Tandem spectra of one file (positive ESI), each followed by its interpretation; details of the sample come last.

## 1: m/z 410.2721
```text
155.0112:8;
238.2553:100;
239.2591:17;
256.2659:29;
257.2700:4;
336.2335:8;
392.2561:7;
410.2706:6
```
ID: [M+H]+ of LPE O-14:1, C19H40NO6P. Elutes at 6.0 min.
Annotated peaks: 155.0112 = C3H8O5P+ | 238.2553 = C16H32N+ | 256.2659 = C16H34NO+ | 336.2335 = C16H35NO4P+ | 392.2561 = C19H39NO5P+ | 410.2706 = C19H41NO6P+ precursor

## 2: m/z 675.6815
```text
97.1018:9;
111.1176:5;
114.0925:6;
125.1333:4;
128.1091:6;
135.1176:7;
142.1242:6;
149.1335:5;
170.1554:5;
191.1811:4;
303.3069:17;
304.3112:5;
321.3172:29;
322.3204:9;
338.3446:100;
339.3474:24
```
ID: Composition C44H87N2O2+; not identified further. Class: Fatty Acyls. Elutes at 9.2 min.
Annotated peaks: 97.1018 = C7H13+ | 111.1176 = C8H15+ | 114.0925 = C6H12NO+ | 125.1333 = C9H17+ | 128.1091 = C7H14NO+ | 135.1176 = C10H15+ | 142.1242 = C8H16NO+ | 149.1335 = C11H17+ | 170.1554 = C10H20NO+ | 191.1811 = C14H23+ | 303.3069 = C22H39+ | 321.3172 = C22H41O+ | 338.3446 = C22H44NO+

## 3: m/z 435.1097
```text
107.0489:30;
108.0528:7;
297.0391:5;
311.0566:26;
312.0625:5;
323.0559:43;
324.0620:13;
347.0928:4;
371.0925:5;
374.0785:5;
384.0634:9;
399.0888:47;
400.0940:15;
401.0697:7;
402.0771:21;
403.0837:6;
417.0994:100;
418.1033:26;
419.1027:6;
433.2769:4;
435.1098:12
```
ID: Ion C24H19O8+, likely [M+H]+ of C24H18O8; structure open. Elutes at 4.1 min.
Annotated peaks: 107.0489 = C7H7O+ | 297.0391 = C16H9O6+ | 311.0566 = C17H11O6+ | 323.0559 = C18H11O6+ | 347.0928 = C21H15O5+ | 371.0925 = C23H15O5+ | 399.0888 = C24H15O6+ | 401.0697 = C23H13O7+ | 403.0837 = C23H15O7+ | 417.0994 = C24H17O7+ | 435.1098 = C24H19O8+ precursor

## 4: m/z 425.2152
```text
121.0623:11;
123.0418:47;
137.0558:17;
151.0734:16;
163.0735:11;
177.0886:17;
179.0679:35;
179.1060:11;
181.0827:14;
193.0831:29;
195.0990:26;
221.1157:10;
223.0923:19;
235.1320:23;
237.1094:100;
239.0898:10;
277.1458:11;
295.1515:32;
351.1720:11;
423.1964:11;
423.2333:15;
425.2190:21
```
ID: Ion C20H34NaO8+, likely [M+Na]+ of C20H34O8; structure open. Elutes at 11.5 min.
Annotated peaks: 121.0623 = C6H10NaO+ | 123.0418 = C5H8NaO2+ | 137.0558 = C6H10NaO2+ | 151.0734 = C7H12NaO2+ | 163.0735 = C8H12NaO2+ | 177.0886 = C9H14NaO2+ | 179.0679 = C8H12NaO3+ | 181.0827 = C8H14NaO3+ | 193.0831 = C9H14NaO3+ | 195.0990 = C9H16NaO3+ | 223.0923 = C10H16NaO4+ | 237.1094 = C11H18NaO4+ | 425.2190 = C20H34NaO8+ precursor

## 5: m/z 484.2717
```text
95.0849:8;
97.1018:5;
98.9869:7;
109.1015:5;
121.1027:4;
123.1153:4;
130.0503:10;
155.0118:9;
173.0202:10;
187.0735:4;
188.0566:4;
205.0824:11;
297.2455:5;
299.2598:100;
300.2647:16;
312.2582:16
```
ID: Composition C21H43NO9P+; not identified further. Class: Glycerophospholipids. Elutes at 6.0 min.
Annotated peaks: 95.0849 = C7H11+ | 97.1018 = C7H13+ | 109.1015 = C8H13+ | 121.1027 = C9H13+ | 123.1153 = C9H15+ | 130.0503 = C5H8NO3+ | 173.0202 = C3H10O6P+ | 187.0735 = C5H16O5P+ | 188.0566 = C7H10NO5+ | 297.2455 = C18H33O3+ | 299.2598 = C18H35O3+

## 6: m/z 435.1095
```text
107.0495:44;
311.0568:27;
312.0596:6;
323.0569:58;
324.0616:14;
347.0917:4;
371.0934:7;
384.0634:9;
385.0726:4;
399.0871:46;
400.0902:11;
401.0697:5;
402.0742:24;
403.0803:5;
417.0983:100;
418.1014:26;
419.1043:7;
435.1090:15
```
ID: Ion C24H19O8+, likely [M+H]+ of C24H18O8; structure open. Elutes at 4.1 min.
Annotated peaks: 107.0495 = C7H7O+ | 311.0568 = C17H11O6+ | 323.0569 = C18H11O6+ | 347.0917 = C21H15O5+ | 371.0934 = C23H15O5+ | 385.0726 = C23H13O6+ | 399.0871 = C24H15O6+ | 401.0697 = C23H13O7+ | 417.0983 = C24H17O7+ | 435.1090 = C24H19O8+ precursor

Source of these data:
Organism: Ceratotherium simum simum
Instrument: maXis
Study design: Untargeted LC-MS/MS metabolomics of rhinoceros fecal extracts from a zoo, collected across many animals and time points. The design includes blanks, pooled QC, spiked QC and standard mixes.
Preparation in this study: Fecal samples extracted with methanol; C18 reversed-phase UHPLC on Bruker maXis QTOF, positive mode LC-MS/MS.
This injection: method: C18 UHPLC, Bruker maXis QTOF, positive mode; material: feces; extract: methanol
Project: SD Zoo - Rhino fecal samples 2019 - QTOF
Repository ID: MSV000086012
